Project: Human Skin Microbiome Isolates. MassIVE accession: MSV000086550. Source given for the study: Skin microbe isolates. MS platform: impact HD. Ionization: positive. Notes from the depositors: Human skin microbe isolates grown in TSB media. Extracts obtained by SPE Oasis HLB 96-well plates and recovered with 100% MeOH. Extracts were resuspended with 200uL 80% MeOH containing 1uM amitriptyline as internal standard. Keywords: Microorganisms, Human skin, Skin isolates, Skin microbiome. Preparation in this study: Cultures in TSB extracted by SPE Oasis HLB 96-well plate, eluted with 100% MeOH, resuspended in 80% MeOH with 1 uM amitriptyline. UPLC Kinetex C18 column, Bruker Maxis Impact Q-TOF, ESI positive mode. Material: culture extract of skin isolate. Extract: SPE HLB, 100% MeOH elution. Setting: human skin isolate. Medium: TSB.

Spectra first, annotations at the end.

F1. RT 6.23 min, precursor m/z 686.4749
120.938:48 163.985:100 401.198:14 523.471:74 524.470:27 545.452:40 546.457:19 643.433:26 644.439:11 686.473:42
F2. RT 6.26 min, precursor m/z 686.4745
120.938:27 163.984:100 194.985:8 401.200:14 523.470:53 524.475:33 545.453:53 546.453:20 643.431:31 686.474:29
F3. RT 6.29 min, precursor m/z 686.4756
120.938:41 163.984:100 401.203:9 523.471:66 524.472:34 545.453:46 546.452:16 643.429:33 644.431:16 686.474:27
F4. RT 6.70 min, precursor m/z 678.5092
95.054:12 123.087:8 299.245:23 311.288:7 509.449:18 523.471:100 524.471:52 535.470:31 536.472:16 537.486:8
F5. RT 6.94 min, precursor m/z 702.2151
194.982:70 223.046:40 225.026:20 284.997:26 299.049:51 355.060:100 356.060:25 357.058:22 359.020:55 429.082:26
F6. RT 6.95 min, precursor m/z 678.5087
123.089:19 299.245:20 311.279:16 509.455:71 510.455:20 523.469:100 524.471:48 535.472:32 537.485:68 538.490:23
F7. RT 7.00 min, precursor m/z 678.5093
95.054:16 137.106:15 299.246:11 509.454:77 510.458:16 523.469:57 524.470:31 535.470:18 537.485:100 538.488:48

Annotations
F1 (686.4749): Likely formula C35H70NO8P ([M+Na]+, ion C35H70NNaO8P+). Class: Glycerophospholipids.
Peak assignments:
545.452: C33H62NaO4+
643.433: C33H65NaO8P+ loss of C2H5N
686.473: precursor
F2 (686.4745): Likely formula C35H70NO8P ([M+Na]+, ion C35H70NNaO8P+). Class: Glycerophospholipids.
Peak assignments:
545.453: C33H62NaO4+
546.453: C34H60NO4+
643.431: C33H65NaO8P+ loss of C2H5N
686.474: precursor
F3 (686.4756): Likely formula C35H70NO8P ([M+Na]+, ion C35H70NNaO8P+). Class: Glycerophospholipids.
Peak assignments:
545.453: C33H62NaO4+
546.452: C34H60NO4+
643.429: C33H65NaO8P+ loss of C2H5N
686.474: precursor
F4 (678.5092): Likely formula C36H72NO8P ([M+H]+, ion C36H73NO8P+). Class: Glycerophospholipids.
Peak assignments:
523.471: C33H63O4+
537.486: C34H65O4+
Candidates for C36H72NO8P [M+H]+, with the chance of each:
0.10 CCCCCCCCCCCCCCCC(=O)OCC(COP(=O)(O)OCCNC)OC(=O)CCCCCCCCCCCCC
0.05 CCCCCCCCCCCCCCCC(=O)OC(COC(=O)CCCCCCCCCCCCC)COP(=O)(O)OCCNC
0.05 CCCCCCCCCCCCCCC(=O)OCC(COP(=O)(O)OCCNC)OC(=O)CCCCCCCCCCCCCC
0.80 not listed
F5 (702.2151): Level 4: C30H34F3N3O13 | [M+H]+.
Peak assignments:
223.046: C7H11O8+
284.997: C7H4F3N2O7+
F6 (678.5087): Fragments are those of a phosphatidylethanolamine. Mass fits PE 31:0, C36H72NO8P, as [M+H]+.
Peak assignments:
509.455: C32H61O4+
535.472: C34H63O4+
F7 (678.5093): [M+H]+ of PE 31:0, C36H72NO8P (rule-based lipid annotation).
Peak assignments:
535.470: C34H63O4+
